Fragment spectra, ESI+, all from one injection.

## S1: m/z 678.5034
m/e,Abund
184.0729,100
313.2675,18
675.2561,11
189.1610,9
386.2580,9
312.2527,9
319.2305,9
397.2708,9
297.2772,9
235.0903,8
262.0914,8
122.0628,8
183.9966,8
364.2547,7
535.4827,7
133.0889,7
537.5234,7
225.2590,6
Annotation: PC 28:0, C36H72NO8P, [M+H]+; phosphatidylcholine by its class-specific fragments. Retention time: 8.6 min.
Assigned peaks: m/z 537.5234 C35H69O3+ loss of CH4NO5P | m/z 535.4827 C31H68O4P+ loss of C5H5NO4 | m/z 397.2708 C19H42O6P+ | m/z 312.2527 C18H34NO3+ | m/z 297.2772 C19H37O2+

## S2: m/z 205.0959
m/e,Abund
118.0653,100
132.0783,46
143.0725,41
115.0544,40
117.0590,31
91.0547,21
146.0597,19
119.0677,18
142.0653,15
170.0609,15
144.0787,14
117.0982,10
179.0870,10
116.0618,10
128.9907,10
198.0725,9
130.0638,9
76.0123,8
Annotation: C11H13N2O2+; most likely C11H12N2O2 as [M+H]+. No structure assigned. Retention time: 1.6 min.
Possible structures for C11H12N2O2 [M+H]+ (probability): Tryptophan, NC(Cc1c[nH]c2ccccc12)C(=O)O, p=30% | other, p=70%
Assigned peaks: m/z 146.0597 C9H8NO+ loss of C2H5NO | m/z 143.0725 C10H9N+• | m/z 142.0653 C10H8N+ loss of CH5NO2 | m/z 130.0638 C9H8N+ loss of C2H5NO2 | m/z 118.0653 C8H8N+ loss of C3H5NO2 | m/z 115.0544 C9H7+ loss of C2H6N2O2 | m/z 91.0547 C7H7+ loss of C4H6N2O2

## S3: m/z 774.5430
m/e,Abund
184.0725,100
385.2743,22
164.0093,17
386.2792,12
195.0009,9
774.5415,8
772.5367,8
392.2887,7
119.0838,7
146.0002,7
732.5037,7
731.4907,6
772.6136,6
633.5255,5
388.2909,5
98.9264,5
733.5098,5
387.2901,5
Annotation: The ion is best explained as C45H77NO7P+. Retention time: 11.1 min.
Assigned peaks: m/z 774.5415 C45H77NO7P+ precursor | m/z 733.5098 C43H74O7P+ loss of C2H3N | m/z 633.5255 C43H69O3+ loss of C2H8NO4P | m/z 392.2887 C20H43NO4P+ | m/z 386.2792 C21H41NO3P+ | m/z 164.0093 C4H7NO4P+ | m/z 146.0002 C4H5NO3P+

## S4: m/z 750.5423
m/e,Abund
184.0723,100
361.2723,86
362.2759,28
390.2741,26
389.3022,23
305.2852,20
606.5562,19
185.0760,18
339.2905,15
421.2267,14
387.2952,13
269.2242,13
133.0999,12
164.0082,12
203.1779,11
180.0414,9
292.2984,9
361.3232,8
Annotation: Ion formula C43H77NO7P+; adduct and structure open. Retention time: 6.9 min.
Assigned peaks: m/z 606.5562 C42H72NO+ loss of CH5O6P | m/z 390.2741 C20H41NO4P+ | m/z 389.3022 C25H41O3+ | m/z 361.2723 C23H37O3+ | m/z 292.2984 C20H38N+ | m/z 269.2242 C20H29+ | m/z 203.1779 C15H23+ | m/z 180.0414 C5H11NO4P+ | m/z 133.0999 C10H13+

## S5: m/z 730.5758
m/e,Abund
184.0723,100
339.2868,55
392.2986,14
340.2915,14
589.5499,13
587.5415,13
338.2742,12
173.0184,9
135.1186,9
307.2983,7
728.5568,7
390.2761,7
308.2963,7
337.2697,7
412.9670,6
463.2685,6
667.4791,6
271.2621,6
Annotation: Ion formula C41H81NO7P+; adduct and structure open. Retention time: 12.3 min.
Assigned peaks: m/z 589.5499 C39H73O3+ loss of C2H8NO4P | m/z 587.5415 C39H71O3+ loss of C2H10NO4P | m/z 339.2868 C21H39O3+ | m/z 307.2983 C21H39O+ | m/z 271.2621 C17H35O2+

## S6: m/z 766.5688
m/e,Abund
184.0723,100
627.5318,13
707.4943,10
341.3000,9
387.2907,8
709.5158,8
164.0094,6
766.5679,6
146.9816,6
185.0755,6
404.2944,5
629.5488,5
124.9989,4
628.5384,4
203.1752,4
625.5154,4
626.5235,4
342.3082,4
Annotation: Ion formula C44H81NO7P+; adduct and structure open. Retention time: 11.0 min.
Assigned peaks: m/z 766.5679 C44H81NO7P+ precursor | m/z 709.5158 C41H74O7P+ loss of C3H7N | m/z 707.4943 C41H72O7P+ loss of C3H9N | m/z 629.5488 C41H73O4+ loss of C3H8NO3P | m/z 628.5384 C37H75NO4P+ loss of C7H6O3 | m/z 627.5318 C41H71O4+ loss of C3H10NO3P | m/z 404.2944 C28H38NO+ | m/z 164.0094 C4H7NO4P+ | m/z 124.9989 C2H6O4P+

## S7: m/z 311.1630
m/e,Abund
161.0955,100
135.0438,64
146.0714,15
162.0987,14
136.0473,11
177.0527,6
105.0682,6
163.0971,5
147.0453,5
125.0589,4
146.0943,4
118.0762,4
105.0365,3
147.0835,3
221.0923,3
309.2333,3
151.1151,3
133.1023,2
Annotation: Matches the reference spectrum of Avobenzone. Formula C20H22O3, ion [M+H]+, structure CC(C)(C)c1ccc(C(=O)CC(=O)c2ccc(OC)cc2)cc1. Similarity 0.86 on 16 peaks. Retention time: 8.0 min.
Assigned peaks: m/z 177.0527 C10H9O3+ loss of C10H14 | m/z 161.0955 C11H13O+ loss of C9H10O2 | m/z 146.0714 C10H10O+• | m/z 135.0438 C8H7O2+ methylenedioxybenzyl or methoxybenzoyl | m/z 125.0589 C7H9O2+ loss of C13H14O

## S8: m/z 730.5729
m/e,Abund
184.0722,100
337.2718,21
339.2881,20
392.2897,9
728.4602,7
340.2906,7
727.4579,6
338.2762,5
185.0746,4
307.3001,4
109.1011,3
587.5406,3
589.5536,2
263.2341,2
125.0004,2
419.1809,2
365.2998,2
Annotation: Ion formula C41H81NO7P+; adduct and structure open. Class: Glycerophospholipids. Retention time: 7.0 min.
Assigned peaks: m/z 392.2897 C20H43NO4P+ | m/z 339.2881 C21H39O3+ | m/z 337.2718 C21H37O3+

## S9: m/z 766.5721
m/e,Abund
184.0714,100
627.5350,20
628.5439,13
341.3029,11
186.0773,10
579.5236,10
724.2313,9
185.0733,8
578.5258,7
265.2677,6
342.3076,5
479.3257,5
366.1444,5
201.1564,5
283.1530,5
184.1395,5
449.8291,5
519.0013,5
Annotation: Level 3: PC O-36:5 | C44H80NO7P | [M+H]+. Retention time: 13.4 min.
Assigned peaks: m/z 628.5439 C37H75NO4P+ loss of C7H6O3 | m/z 627.5350 C41H71O4+ loss of C3H10NO3P | m/z 479.3257 C28H48O4P+ | m/z 366.1444 C18H25NO5P+ | m/z 341.3029 C21H41O3+

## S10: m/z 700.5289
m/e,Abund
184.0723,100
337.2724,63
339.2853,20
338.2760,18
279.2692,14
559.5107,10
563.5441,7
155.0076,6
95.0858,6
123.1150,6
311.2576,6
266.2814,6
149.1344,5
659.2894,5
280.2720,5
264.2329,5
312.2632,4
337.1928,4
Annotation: Ion formula C39H75NO7P+; adduct and structure open. Class: Glycerophospholipids. Retention time: 8.6 min.
Assigned peaks: m/z 337.2724 C21H37O3+ | m/z 311.2576 C19H35O3+ | m/z 279.2692 C19H35O+ | m/z 266.2814 C18H36N+ | m/z 264.2329 C17H30NO+ | m/z 95.0858 C7H11+

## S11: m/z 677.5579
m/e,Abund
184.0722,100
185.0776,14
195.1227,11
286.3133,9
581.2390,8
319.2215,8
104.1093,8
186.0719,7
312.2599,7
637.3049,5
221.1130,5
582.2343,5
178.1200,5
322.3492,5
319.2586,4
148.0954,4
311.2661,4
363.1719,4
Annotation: SM 32:0;O2, C37H77N2O6P, [M+H]+; sphingomyelin by its class-specific fragments. Sum composition; the individual chains are not resolved. Retention time: 7.9 min.

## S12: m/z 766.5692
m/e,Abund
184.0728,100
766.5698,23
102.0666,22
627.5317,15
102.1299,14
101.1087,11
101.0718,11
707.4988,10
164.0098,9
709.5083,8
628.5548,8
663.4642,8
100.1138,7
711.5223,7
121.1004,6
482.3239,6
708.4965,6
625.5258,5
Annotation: Ion formula C44H81NO7P+; adduct and structure open. Retention time: 11.4 min.
Assigned peaks: m/z 766.5698 C44H81NO7P+ precursor | m/z 708.4965 C40H71NO7P+ loss of C4H10 | m/z 707.4988 C41H72O7P+ loss of C3H9N | m/z 627.5317 C41H71O4+ loss of C3H10NO3P | m/z 482.3239 C23H49NO7P+ | m/z 164.0098 C4H7NO4P+ | m/z 121.1004 C9H13+

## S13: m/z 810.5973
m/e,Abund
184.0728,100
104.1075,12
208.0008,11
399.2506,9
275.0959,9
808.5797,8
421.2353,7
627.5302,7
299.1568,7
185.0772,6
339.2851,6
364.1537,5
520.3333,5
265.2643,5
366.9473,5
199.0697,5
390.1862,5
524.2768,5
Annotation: Level 3: PC 38:4 | C46H84NO8P | [M+H]+. Retention time: 6.5 min.
Assigned peaks: m/z 627.5302 C41H71O4+ loss of C5H14NO4P | m/z 104.1075 C5H14NO+

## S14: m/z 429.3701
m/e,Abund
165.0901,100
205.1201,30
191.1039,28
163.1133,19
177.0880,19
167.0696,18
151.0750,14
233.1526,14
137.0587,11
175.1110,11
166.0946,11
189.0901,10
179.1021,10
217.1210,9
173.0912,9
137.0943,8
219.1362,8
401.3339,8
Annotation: Ion formula C29H49O2+; adduct and structure open. Retention time: 10.2 min.
Assigned peaks: m/z 233.1526 C15H21O2+ loss of C14H28 | m/z 219.1362 C14H19O2+ | m/z 217.1210 C14H17O2+ | m/z 205.1201 C13H17O2+ | m/z 189.0901 C12H13O2+ | m/z 175.1110 C12H15O+ | m/z 165.0901 C10H13O2+ | m/z 151.0750 C9H11O2+ | m/z 137.0587 C8H9O2+

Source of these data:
Sample origin: Homo sapiens
MS platform: maXis
Material: cystic fibrosis sputum
Clinical group: cystic fibrosis
Treatment: uncultured sputum
Dataset: WinCF pH Experiment Dec 2015
Tags: Cystic Fibrosis
Repository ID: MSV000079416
